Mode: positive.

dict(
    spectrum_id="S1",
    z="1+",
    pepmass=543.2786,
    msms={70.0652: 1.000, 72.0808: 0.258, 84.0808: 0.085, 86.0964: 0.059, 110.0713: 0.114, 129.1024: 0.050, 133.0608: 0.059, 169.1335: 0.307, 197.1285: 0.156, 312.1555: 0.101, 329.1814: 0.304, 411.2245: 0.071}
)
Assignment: Ion C23H39N6O9+, likely [M+H]+ of C23H38N6O9; structure open. Likely class: Polypeptides. It comes off at 188 s.
Assigned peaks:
- 411.2245 C19H31N4O6+
- 312.1555 C14H22N3O5+
- 197.1285 C10H17N2O2+
- 169.1335 C9H17N2O+
- 133.0608 C4H9N2O3+
- 129.1024 C6H13N2O+
- 110.0713 C5H8N3+
- 86.0964 C5H12N+
- 84.0808 C5H10N+
- 72.0808 C4H10N+
- 70.0652 C4H8N+
Ranked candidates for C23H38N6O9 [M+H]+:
- 15% CC(C)C(N)C(=O)NC(CC(=O)O)C(=O)N1CCCC1C(=O)NC(C(=O)NC(CC(N)=O)C(=O)O)C(C)C (in silico)
- 85% something else

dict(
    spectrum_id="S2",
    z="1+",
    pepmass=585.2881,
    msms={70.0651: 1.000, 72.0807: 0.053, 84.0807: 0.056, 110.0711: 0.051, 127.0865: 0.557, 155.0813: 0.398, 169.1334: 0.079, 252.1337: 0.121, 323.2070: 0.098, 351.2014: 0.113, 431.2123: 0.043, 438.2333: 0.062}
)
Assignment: Ion C25H41N6O10+, likely [M+H]+ of C25H40N6O10; structure open. Likely class: Polypeptides. It comes off at 191 s.
Assigned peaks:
- 431.2123 C18H31N4O8+
- 252.1337 C12H18N3O3+
- 169.1334 C9H17N2O+
- 155.0813 C7H11N2O2+
- 127.0865 C6H11N2O+
- 110.0711 C5H8N3+
- 84.0807 C5H10N+
- 72.0807 C4H10N+
- 70.0651 C4H8N+
Ranked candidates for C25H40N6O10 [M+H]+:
- 21% CC(C)C(NC(=O)C1CCCN1C(=O)C1CCCN1C(=O)CN)C(=O)NC(CO)C(=O)NC(CCC(=O)O)C(=O)O (in silico)
- 79% something else

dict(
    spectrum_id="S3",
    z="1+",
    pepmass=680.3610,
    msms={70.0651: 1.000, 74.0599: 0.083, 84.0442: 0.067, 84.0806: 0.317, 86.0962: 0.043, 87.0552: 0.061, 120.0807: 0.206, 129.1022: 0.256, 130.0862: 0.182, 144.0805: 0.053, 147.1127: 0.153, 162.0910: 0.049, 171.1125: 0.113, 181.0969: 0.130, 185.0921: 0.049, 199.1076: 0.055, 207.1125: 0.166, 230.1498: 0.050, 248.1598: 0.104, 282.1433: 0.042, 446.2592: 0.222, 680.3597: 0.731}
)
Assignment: Ion C31H50N7O10+, likely [M+H]+ of C31H49N7O10; structure open. It comes off at 196 s.
Assigned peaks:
- 680.3597 C31H50N7O10+ (precursor)
- 446.2592 C19H36N5O7+
- 248.1598 C10H22N3O4+
- 230.1498 C10H20N3O3+
- 207.1125 C11H15N2O2+
- 199.1076 C9H15N2O3+
- 185.0921 C8H13N2O3+
- 181.0969 C9H13N2O2+
- 171.1125 C8H15N2O2+
- 162.0910 C10H12NO+
- 147.1127 C6H15N2O2+
- 144.0805 C10H10N+
- 130.0862 C6H12NO2+
- 129.1022 C6H13N2O+
- 120.0807 C8H10N+
- 87.0552 C3H7N2O+
- 86.0962 C5H12N+
- 84.0806 C5H10N+
- 84.0442 C4H6NO+
- 74.0599 C3H8NO+
- 70.0651 C4H8N+
Ranked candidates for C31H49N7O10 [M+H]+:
- 19% CC(O)C(NC(=O)C(NC(=O)C1CCCN1C(=O)C(Cc1ccccc1)NC(=O)C(N)CO)C(C)O)C(=O)NC(CCCCN)C(=O)O (in silico)
- 81% something else

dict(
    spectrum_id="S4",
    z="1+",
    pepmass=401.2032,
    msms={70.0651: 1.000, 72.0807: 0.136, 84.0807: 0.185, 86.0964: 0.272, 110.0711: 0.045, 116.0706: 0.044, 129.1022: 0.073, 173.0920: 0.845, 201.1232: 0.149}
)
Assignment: Ion C17H29N4O7+, likely [M+H]+ of C17H28N4O7; structure open. Likely class: Polypeptides. It comes off at 200 s.
Assigned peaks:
- 201.1232 C9H17N2O3+
- 173.0920 C7H13N2O3+
- 129.1022 C6H13N2O+
- 116.0706 C5H10NO2+
- 110.0711 C5H8N3+
- 86.0964 C5H12N+
- 84.0807 C5H10N+
- 72.0807 C4H10N+
- 70.0651 C4H8N+
Ranked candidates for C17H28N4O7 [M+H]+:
- 5% CC(C)CC(N)C(=O)NC(CC(=O)O)C(=O)N1CCCC1C(=O)NCC(=O)O (in silico)
- 4% CC(C)CC(NC(=O)C(N)CC(=O)O)C(=O)N1CCCC1C(=O)NCC(=O)O (in silico)
- 3% CCC(C)C(NC(=O)C(N)CC(=O)O)C(=O)N1CCCC1C(=O)NCC(=O)O (in silico)
- 88% something else

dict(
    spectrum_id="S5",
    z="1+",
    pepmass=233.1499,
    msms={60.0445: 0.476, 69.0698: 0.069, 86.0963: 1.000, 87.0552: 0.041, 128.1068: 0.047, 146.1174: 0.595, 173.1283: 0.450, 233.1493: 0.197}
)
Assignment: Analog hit: Ser-Ile | CCC(C)C(NC(=O)C(N)CO)C(=O)O | [M+H]+ | delta +14.0157 | +CH2. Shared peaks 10, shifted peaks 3. So [M+H]+ of C10H20N2O4. Probably one more CH2 (methylated form or homolog); the site is not known. The scaffold is a hypothesis. It comes off at 217 s.
Assigned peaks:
- 233.1493 C10H21N2O4+ (precursor)
- 173.1283 C8H17N2O2+
- 146.1174 C7H16NO2+
- 128.1068 C7H14NO+
- 87.0552 C3H7N2O+
- 86.0963 C5H12N+
- 69.0698 C5H9+
- 60.0445 C2H6NO+

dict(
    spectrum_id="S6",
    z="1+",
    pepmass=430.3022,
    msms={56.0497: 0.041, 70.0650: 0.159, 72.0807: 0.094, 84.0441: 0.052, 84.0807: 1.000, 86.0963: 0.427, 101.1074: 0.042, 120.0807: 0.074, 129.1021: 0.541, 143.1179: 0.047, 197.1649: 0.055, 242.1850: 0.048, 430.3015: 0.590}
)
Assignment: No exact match. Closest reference: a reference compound, CC(C)CC(N)C(=O)NC(CO)C(=O)NC(CCCCN)C(=O)NC(CC(C)C)C(N)=O ([M+H]+ 459.3289), shifted by -29.0265 (-CH3N). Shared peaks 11, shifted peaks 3. Formula C20H39N5O5, [M+H]+. The link is tentative. It comes off at 224 s.
Assigned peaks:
- 430.3015 C20H40N5O5+ (precursor)
- 197.1649 C11H21N2O+
- 129.1021 C6H13N2O+
- 101.1074 C5H13N2+
- 86.0963 C5H12N+
- 84.0807 C5H10N+
- 72.0807 C4H10N+
- 56.0497 C3H6N+

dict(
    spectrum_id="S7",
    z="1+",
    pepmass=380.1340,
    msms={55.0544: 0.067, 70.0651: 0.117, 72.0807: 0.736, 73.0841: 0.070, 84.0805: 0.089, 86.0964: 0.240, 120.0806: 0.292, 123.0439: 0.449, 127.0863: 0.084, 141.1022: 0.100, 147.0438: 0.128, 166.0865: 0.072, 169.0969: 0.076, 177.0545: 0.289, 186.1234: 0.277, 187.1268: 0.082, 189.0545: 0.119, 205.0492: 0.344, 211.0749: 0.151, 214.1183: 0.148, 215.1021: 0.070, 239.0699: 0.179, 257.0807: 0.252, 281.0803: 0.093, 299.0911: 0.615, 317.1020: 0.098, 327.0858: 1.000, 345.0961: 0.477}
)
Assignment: Ion formula C18H22NO8+; adduct and structure open. It comes off at 232 s.
Assigned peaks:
- 345.0961 C18H17O7+
- 327.0858 C18H15O6+
- 317.1020 C17H17O6+
- 299.0911 C17H15O5+
- 281.0803 C17H13O4+
- 257.0807 C15H13O4+
- 239.0699 C15H11O3+
- 211.0749 C14H11O2+
- 205.0492 C11H9O4+
- 189.0545 C11H9O3+
- 177.0545 C10H9O3+
- 166.0865 C9H12NO2+
- 147.0438 C9H7O2+
- 123.0439 C7H7O2+
- 55.0544 C4H7+

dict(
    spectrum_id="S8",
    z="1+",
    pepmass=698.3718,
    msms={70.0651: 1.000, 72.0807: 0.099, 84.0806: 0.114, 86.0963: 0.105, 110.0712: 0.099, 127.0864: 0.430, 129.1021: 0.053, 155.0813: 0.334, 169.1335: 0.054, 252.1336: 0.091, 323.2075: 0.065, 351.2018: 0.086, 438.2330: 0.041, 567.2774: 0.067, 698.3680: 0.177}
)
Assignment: Ion C31H52N7O11+, likely [M+H]+ of C31H51N7O11; structure open. Likely class: Polypeptides. It comes off at 239 s.
Assigned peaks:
- 698.3680 C31H52N7O11+ (precursor)
- 323.2075 C16H27N4O3+
- 252.1336 C12H18N3O3+
- 169.1335 C9H17N2O+
- 155.0813 C7H11N2O2+
- 129.1021 C6H13N2O+
- 127.0864 C6H11N2O+
- 110.0712 C5H8N3+
- 86.0963 C5H12N+
- 84.0806 C5H10N+
- 72.0807 C4H10N+
- 70.0651 C4H8N+
Ranked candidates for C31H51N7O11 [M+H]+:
- 7% CCC(C)C(NC(=O)C(CCC(=O)O)NC(=O)C(CO)NC(=O)C(NC(=O)C1CCCN1C(=O)C1CCCN1C(=O)CN)C(C)C)C(=O)O (in silico)
- 6% CC(C)CC(NC(=O)C(CCC(=O)O)NC(=O)C(CO)NC(=O)C(NC(=O)C1CCCN1C(=O)C1CCCN1C(=O)CN)C(C)C)C(=O)O (in silico)
- 87% something else

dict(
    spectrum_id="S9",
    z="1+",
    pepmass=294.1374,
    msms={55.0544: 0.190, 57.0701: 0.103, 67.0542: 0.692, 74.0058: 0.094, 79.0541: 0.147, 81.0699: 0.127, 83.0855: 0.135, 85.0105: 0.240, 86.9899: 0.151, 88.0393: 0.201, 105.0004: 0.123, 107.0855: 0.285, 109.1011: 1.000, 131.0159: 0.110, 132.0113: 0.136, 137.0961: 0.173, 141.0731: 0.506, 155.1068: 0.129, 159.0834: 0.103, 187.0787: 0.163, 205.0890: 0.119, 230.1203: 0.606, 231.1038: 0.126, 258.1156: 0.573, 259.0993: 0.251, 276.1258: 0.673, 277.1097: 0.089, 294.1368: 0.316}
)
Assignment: Ion C12H24NO5S+, likely [M+H]+ of C12H23NO5S; structure open. Likely class: Carboxylic acids and derivatives. It comes off at 255 s.
Assigned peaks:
- 294.1368 C12H24NO5S+ (precursor)
- 277.1097 C12H21O5S+
- 276.1258 C12H22NO4S+
- 259.0993 C12H19O4S+
- 258.1156 C12H20NO3S+
- 231.1038 C11H19O3S+
- 230.1203 C11H20NO2S+
- 205.0890 C9H17O3S+
- 187.0787 C9H15O2S+
- 159.0834 C8H15OS+
- 155.1068 C9H15O2+
- 141.0731 C8H13S+
- 137.0961 C9H13O+
- 132.0113 C4H6NO2S+
- 131.0159 C5H7O2S+
- 109.1011 C8H13+
- 107.0855 C8H11+
- 105.0004 C3H5O2S+
- 88.0393 C3H6NO2+
- 86.9899 C3H3OS+
- 85.0105 C4H5S+
- 83.0855 C6H11+
- 81.0699 C6H9+
- 79.0541 C6H7+
- 74.0058 C2H4NS+
- 67.0542 C5H7+
- 57.0701 C4H9+
- 55.0544 C4H7+

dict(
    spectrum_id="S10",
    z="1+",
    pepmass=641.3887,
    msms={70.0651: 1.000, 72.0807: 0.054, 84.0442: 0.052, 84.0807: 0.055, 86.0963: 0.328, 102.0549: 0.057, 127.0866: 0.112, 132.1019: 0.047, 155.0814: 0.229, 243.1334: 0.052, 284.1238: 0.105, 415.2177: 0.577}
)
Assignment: Ion C30H53N6O9+, likely [M+H]+ of C30H52N6O9; structure open. It comes off at 262 s.
Assigned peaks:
- 415.2177 C18H31N4O7+
- 284.1238 C12H18N3O5+
- 243.1334 C11H19N2O4+
- 155.0814 C7H11N2O2+
- 132.1019 C6H14NO2+
- 127.0866 C6H11N2O+
- 102.0549 C4H8NO2+
- 86.0963 C5H12N+
- 84.0807 C5H10N+
- 84.0442 C4H6NO+
- 72.0807 C4H10N+
- 70.0651 C4H8N+

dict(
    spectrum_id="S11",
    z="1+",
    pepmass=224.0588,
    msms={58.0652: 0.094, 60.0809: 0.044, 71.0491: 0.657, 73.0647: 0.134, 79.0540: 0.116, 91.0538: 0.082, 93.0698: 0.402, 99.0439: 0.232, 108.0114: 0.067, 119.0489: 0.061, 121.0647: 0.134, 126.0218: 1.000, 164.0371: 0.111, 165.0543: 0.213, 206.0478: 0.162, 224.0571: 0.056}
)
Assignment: Ion C7H14NO5S+, likely [M+H]+ of C7H13NO5S; structure open. It comes off at 273 s.
Assigned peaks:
- 224.0571 C7H14NO5S+ (precursor)
- 206.0478 C7H12NO4S+
- 164.0371 C5H10NO3S+
- 126.0218 C2H8NO3S+
- 108.0114 C2H6NO2S+
- 99.0439 C5H7O2+
- 93.0698 C7H9+
- 91.0538 C7H7+
- 79.0540 C6H7+
- 73.0647 C4H9O+
- 71.0491 C4H7O+
- 60.0809 C3H10N+
- 58.0652 C3H8N+

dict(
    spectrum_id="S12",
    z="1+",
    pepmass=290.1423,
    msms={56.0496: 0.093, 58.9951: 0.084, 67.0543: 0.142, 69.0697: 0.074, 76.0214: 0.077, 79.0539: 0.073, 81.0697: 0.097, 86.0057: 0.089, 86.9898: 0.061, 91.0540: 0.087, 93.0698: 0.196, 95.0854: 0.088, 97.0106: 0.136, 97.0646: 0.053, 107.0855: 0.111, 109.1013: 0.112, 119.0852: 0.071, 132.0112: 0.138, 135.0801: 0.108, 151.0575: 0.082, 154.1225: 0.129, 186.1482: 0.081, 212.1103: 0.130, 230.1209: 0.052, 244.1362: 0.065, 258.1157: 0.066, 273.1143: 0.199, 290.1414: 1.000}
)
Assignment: Ion C13H24NO4S+, likely [M+H]+ of C13H23NO4S; structure open. Likely class: Carboxylic acids and derivatives. It comes off at 284 s.
Assigned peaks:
- 290.1414 C13H24NO4S+ (precursor)
- 273.1143 C13H21O4S+
- 258.1157 C12H20NO3S+
- 244.1362 C12H22NO2S+
- 230.1209 C11H20NO2S+
- 212.1103 C11H18NOS+
- 186.1482 C10H20NO2+
- 154.1225 C9H16NO+
- 151.0575 C9H11S+
- 135.0801 C9H11O+
- 132.0112 C4H6NO2S+
- 119.0852 C9H11+
- 109.1013 C8H13+
- 107.0855 C8H11+
- 97.0646 C6H9O+
- 97.0106 C5H5S+
- 95.0854 C7H11+
- 93.0698 C7H9+
- 91.0540 C7H7+
- 86.9898 C3H3OS+
- 86.0057 C3H4NS+
- 81.0697 C6H9+
- 79.0539 C6H7+
- 76.0214 C2H6NS+
- 69.0697 C5H9+
- 67.0543 C5H7+
- 58.9951 C2H3S+
- 56.0496 C3H6N+
Ranked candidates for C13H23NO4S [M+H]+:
- 19% COC(=O)CCCCCCCC1NC(C(=O)O)CS1 (in silico)
- 81% something else

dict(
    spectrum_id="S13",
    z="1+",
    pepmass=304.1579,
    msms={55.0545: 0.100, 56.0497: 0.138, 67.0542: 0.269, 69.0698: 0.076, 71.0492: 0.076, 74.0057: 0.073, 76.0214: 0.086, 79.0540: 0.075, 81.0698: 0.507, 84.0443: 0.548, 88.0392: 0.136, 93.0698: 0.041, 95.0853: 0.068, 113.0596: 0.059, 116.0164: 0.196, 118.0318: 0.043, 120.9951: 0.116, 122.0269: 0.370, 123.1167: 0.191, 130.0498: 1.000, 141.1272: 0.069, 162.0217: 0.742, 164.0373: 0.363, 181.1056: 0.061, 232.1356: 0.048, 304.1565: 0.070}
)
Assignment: Ion formula probably C14H26NO4S+. It comes off at 285 s.
Assigned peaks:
- 304.1565 C14H26NO4S+ (precursor)
- 232.1356 C11H22NO2S+
- 164.0373 C5H10NO3S+
- 162.0217 C5H8NO3S+
- 141.1272 C9H17O+
- 130.0498 C5H8NO3+
- 123.1167 C9H15+
- 122.0269 C3H8NO2S+
- 120.9951 C3H5O3S+
- 118.0318 C4H8NOS+
- 116.0164 C4H6NOS+
- 113.0596 C6H9O2+
- 95.0853 C7H11+
- 93.0698 C7H9+
- 88.0392 C3H6NO2+
- 84.0443 C4H6NO+
- 81.0698 C6H9+
- 79.0540 C6H7+
- 76.0214 C2H6NS+
- 74.0057 C2H4NS+
- 71.0492 C4H7O+
- 69.0698 C5H9+
- 67.0542 C5H7+
- 56.0497 C3H6N+
- 55.0545 C4H7+
Ranked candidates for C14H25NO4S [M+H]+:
- 13% CCCCCC(O)C=CCSCC(NC(C)=O)C(=O)O (in silico)
- 87% something else

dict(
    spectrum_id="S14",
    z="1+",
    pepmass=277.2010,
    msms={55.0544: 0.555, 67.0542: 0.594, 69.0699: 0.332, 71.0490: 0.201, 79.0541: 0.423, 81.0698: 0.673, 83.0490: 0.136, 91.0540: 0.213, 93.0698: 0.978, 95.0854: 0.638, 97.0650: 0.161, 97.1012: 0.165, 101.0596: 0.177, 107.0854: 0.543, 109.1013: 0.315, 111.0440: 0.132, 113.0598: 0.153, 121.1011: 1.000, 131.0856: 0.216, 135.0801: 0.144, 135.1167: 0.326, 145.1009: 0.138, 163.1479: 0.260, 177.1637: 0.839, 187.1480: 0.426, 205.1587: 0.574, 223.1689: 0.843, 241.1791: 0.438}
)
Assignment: Ion C14H29O5+, likely [M+H]+ of C14H28O5; structure open. It comes off at 295 s.
Assigned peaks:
- 241.1791 C14H25O3+
- 223.1689 C14H23O2+
- 205.1587 C14H21O+
- 187.1480 C14H19+
- 177.1637 C13H21+
- 163.1479 C12H19+
- 145.1009 C11H13+
- 135.1167 C10H15+
- 135.0801 C9H11O+
- 131.0856 C10H11+
- 121.1011 C9H13+
- 113.0598 C6H9O2+
- 111.0440 C6H7O2+
- 109.1013 C8H13+
- 107.0854 C8H11+
- 101.0596 C5H9O2+
- 97.1012 C7H13+
- 97.0650 C6H9O+
- 95.0854 C7H11+
- 93.0698 C7H9+
- 91.0540 C7H7+
- 83.0490 C5H7O+
- 81.0698 C6H9+
- 79.0541 C6H7+
- 71.0490 C4H7O+
- 69.0699 C5H9+
- 67.0542 C5H7+
- 55.0544 C4H7+

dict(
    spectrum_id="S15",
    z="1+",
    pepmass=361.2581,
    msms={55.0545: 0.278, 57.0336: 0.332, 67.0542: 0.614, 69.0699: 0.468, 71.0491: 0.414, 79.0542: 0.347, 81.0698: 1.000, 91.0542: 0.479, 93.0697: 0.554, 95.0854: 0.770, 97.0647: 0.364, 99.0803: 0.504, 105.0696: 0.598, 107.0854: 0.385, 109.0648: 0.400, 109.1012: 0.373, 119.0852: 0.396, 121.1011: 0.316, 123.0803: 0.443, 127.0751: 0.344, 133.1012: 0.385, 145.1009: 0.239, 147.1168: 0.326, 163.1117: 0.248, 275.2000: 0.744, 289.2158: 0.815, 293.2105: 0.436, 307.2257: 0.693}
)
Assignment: Ion C19H37O6+, likely [M+H]+ of C19H36O6; structure open. Likely class: Fatty Acyls. It comes off at 330 s.
Assigned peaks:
- 307.2257 C19H31O3+
- 293.2105 C18H29O3+
- 289.2158 C19H29O2+
- 275.2000 C18H27O2+
- 163.1117 C11H15O+
- 147.1168 C11H15+
- 145.1009 C11H13+
- 133.1012 C10H13+
- 127.0751 C7H11O2+
- 123.0803 C8H11O+
- 121.1011 C9H13+
- 119.0852 C9H11+
- 109.1012 C8H13+
- 109.0648 C7H9O+
- 107.0854 C8H11+
- 105.0696 C8H9+
- 99.0803 C6H11O+
- 97.0647 C6H9O+
- 95.0854 C7H11+
- 93.0697 C7H9+
- 91.0542 C7H7+
- 81.0698 C6H9+
- 79.0542 C6H7+
- 71.0491 C4H7O+
- 69.0699 C5H9+
- 67.0542 C5H7+
- 57.0336 C3H5O+
- 55.0545 C4H7+

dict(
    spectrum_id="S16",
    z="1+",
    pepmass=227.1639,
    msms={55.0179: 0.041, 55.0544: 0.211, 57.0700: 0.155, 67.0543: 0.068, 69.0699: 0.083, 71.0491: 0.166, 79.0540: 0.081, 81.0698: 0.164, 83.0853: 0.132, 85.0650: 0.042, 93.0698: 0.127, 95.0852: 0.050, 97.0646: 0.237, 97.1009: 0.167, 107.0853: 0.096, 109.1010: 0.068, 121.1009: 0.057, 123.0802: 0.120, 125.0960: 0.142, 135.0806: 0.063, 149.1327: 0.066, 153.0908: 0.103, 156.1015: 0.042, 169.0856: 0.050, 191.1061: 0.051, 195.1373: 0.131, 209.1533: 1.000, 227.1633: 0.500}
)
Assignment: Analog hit: 12-Hydroxy lauric acid | O=C(O)CCCCCCCCCCCO | [M+H-2H2O]+ | delta +46.0055 | +CH2O2. 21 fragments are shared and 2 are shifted. That gives C13H23O3+. Treat the relationship as a lead only. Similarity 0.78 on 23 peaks. It comes off at 331 s.
Assigned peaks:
- 227.1633 C13H23O3+ (precursor)
- 209.1533 C13H21O2+
- 153.0908 C9H13O2+
- 125.0960 C8H13O+
- 121.1009 C9H13+
- 109.1010 C8H13+
- 107.0853 C8H11+
- 97.1009 C7H13+
- 97.0646 C6H9O+
- 95.0852 C7H11+
- 93.0698 C7H9+
- 85.0650 C5H9O+
- 83.0853 C6H11+
- 81.0698 C6H9+
- 79.0540 C6H7+
- 71.0491 C4H7O+
- 69.0699 C5H9+
- 67.0543 C5H7+
- 57.0700 C4H9+
- 55.0544 C4H7+
- 55.0179 C3H3O+

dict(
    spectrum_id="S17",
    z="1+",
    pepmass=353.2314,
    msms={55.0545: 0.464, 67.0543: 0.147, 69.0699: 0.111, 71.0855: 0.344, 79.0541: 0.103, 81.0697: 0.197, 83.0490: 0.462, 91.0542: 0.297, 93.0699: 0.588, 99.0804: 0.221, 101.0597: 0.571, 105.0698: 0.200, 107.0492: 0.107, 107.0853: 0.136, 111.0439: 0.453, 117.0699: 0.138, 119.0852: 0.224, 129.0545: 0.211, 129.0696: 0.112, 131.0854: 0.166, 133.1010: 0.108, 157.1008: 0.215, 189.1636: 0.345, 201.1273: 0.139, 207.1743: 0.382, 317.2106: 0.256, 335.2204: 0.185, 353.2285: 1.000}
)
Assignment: No annotation. It comes off at 335 s.

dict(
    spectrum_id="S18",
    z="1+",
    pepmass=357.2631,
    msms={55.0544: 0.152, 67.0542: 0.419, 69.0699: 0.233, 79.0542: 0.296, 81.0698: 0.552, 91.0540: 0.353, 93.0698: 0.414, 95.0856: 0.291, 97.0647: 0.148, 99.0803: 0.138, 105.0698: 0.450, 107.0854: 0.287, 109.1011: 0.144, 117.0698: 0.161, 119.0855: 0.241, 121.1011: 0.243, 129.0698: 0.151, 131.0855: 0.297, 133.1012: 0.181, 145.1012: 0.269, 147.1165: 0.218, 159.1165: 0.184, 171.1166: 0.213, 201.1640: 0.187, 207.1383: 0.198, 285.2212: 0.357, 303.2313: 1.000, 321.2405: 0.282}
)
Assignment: Ion C20H37O5+, likely [M+H]+ of C20H36O5; structure open. It comes off at 349 s.
Assigned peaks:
- 303.2313 C20H31O2+
- 285.2212 C20H29O+
- 171.1166 C13H15+
- 159.1165 C12H15+
- 147.1165 C11H15+
- 145.1012 C11H13+
- 133.1012 C10H13+
- 131.0855 C10H11+
- 129.0698 C10H9+
- 121.1011 C9H13+
- 119.0855 C9H11+
- 117.0698 C9H9+
- 109.1011 C8H13+
- 107.0854 C8H11+
- 105.0698 C8H9+
- 99.0803 C6H11O+
- 97.0647 C6H9O+
- 95.0856 C7H11+
- 93.0698 C7H9+
- 91.0540 C7H7+
- 81.0698 C6H9+
- 79.0542 C6H7+
- 69.0699 C5H9+
- 67.0542 C5H7+
- 55.0544 C4H7+
Ranked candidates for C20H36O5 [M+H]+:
- 26% 13,14-dihydro-PGF2alpha (LMFA03010079), CCCCCC(O)CCC1C(O)CC(O)C1CC=CCCCC(=O)O
- 12% CCCCCC(O)CCC1CCC(O)C1CC(=O)CCCCC(=O)O
- 4% CCCCCCCCC(O)CCC1C(O)CC(=O)C1CCCC(=O)O
- 58% something else

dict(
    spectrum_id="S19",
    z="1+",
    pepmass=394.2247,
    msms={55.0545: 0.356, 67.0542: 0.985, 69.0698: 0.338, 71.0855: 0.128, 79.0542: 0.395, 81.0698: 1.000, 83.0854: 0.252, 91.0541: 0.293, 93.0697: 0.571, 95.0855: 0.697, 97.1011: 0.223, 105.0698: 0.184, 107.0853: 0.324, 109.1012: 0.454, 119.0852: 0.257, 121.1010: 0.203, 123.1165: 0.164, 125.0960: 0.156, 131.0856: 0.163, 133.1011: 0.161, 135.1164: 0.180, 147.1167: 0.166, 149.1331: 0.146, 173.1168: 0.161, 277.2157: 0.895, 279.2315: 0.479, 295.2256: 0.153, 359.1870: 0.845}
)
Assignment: Ion C18H36NO6S+, likely [M+NH4]+ of C18H32O6S; structure open. Likely class: Fatty Acyls. It comes off at 350 s.
Assigned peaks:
- 359.1870 C18H31O5S+
- 295.2256 C18H31O3+
- 173.1168 C9H17O3+
- 149.1331 C11H17+
- 147.1167 C11H15+
- 135.1164 C10H15+
- 133.1011 C10H13+
- 131.0856 C10H11+
- 125.0960 C8H13O+
- 123.1165 C9H15+
- 121.1010 C9H13+
- 119.0852 C9H11+
- 109.1012 C8H13+
- 107.0853 C8H11+
- 105.0698 C8H9+
- 97.1011 C7H13+
- 95.0855 C7H11+
- 93.0697 C7H9+
- 91.0541 C7H7+
- 83.0854 C6H11+
- 81.0698 C6H9+
- 79.0542 C6H7+
- 71.0855 C5H11+
- 69.0698 C5H9+
- 67.0542 C5H7+
- 55.0545 C4H7+

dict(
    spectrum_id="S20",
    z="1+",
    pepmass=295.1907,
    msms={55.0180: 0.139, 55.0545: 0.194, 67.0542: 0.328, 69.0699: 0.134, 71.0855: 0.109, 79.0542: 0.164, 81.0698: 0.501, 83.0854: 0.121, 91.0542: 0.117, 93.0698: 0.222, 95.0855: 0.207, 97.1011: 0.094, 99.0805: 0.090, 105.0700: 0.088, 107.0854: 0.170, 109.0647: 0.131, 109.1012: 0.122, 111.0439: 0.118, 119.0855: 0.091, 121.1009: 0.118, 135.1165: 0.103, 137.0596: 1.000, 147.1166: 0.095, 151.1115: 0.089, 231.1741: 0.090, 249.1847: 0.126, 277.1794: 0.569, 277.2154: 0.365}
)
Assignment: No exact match. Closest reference: FA 18:2;O3 ([M+H-2H2O]+ 293.2111), shifted by +1.9793 (+O -CH2). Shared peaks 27, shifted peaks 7. That gives C17H27O4+. The formula is firmer than the structure. It comes off at 363 s.
Assigned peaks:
- 277.1794 C17H25O3+
- 249.1847 C16H25O2+
- 231.1741 C16H23O+
- 151.1115 C10H15O+
- 147.1166 C11H15+
- 137.0596 C8H9O2+
- 135.1165 C10H15+
- 121.1009 C9H13+
- 119.0855 C9H11+
- 111.0439 C6H7O2+
- 109.1012 C8H13+
- 109.0647 C7H9O+
- 107.0854 C8H11+
- 105.0700 C8H9+
- 99.0805 C6H11O+
- 97.1011 C7H13+
- 95.0855 C7H11+
- 93.0698 C7H9+
- 91.0542 C7H7+
- 83.0854 C6H11+
- 81.0698 C6H9+
- 79.0542 C6H7+
- 69.0699 C5H9+
- 67.0542 C5H7+
- 55.0545 C4H7+
- 55.0180 C3H3O+

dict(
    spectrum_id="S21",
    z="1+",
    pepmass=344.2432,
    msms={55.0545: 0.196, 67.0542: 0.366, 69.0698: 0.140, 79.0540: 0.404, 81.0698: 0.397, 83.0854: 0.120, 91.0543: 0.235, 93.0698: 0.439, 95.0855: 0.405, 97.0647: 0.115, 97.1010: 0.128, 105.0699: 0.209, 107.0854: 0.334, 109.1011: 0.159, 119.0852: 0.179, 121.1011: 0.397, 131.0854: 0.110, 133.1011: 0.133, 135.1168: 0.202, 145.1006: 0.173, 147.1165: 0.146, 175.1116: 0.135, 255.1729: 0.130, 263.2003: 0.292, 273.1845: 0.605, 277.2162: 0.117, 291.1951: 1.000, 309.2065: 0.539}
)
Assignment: Level 3: related to the [M+NH4]+ ion of Limaprost, CCCCC(C)CC(O)C=CC1C(O)CC(=O)C1CCCCC=CC(=O)O, with -C4H6 (-54.0470 Da). (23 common, 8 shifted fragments) That gives C18H30O5 ([M+NH4]+). The scaffold is a hypothesis. It comes off at 365 s.
Assigned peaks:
- 309.2065 C18H29O4+
- 291.1951 C18H27O3+
- 273.1845 C18H25O2+
- 263.2003 C17H27O2+
- 147.1165 C11H15+
- 145.1006 C11H13+
- 133.1011 C10H13+
- 131.0854 C10H11+
- 121.1011 C9H13+
- 119.0852 C9H11+
- 109.1011 C8H13+
- 107.0854 C8H11+
- 105.0699 C8H9+
- 97.1010 C7H13+
- 95.0855 C7H11+
- 93.0698 C7H9+
- 91.0543 C7H7+
- 83.0854 C6H11+
- 81.0698 C6H9+
- 79.0540 C6H7+
- 69.0698 C5H9+
- 67.0542 C5H7+
- 55.0545 C4H7+

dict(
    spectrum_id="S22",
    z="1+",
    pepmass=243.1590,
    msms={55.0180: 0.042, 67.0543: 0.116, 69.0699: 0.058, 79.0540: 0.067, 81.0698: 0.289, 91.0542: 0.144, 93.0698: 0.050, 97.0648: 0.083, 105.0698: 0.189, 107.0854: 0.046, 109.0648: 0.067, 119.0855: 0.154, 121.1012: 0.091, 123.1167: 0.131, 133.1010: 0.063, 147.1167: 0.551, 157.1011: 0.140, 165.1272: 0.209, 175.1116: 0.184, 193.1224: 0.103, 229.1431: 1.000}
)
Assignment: Ion formula C13H23O4+; adduct and structure open. It comes off at 367 s.
Assigned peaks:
- 229.1431 C12H21O4+
- 193.1224 C12H17O2+
- 175.1116 C12H15O+
- 165.1272 C11H17O+
- 157.1011 C12H13+
- 147.1167 C11H15+
- 133.1010 C10H13+
- 123.1167 C9H15+
- 121.1012 C9H13+
- 119.0855 C9H11+
- 109.0648 C7H9O+
- 107.0854 C8H11+
- 105.0698 C8H9+
- 97.0648 C6H9O+
- 93.0698 C7H9+
- 91.0542 C7H7+
- 81.0698 C6H9+
- 79.0540 C6H7+
- 69.0699 C5H9+
- 67.0543 C5H7+
- 55.0180 C3H3O+

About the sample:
Species: Mus musculus
MS platform: Q Exactive
Study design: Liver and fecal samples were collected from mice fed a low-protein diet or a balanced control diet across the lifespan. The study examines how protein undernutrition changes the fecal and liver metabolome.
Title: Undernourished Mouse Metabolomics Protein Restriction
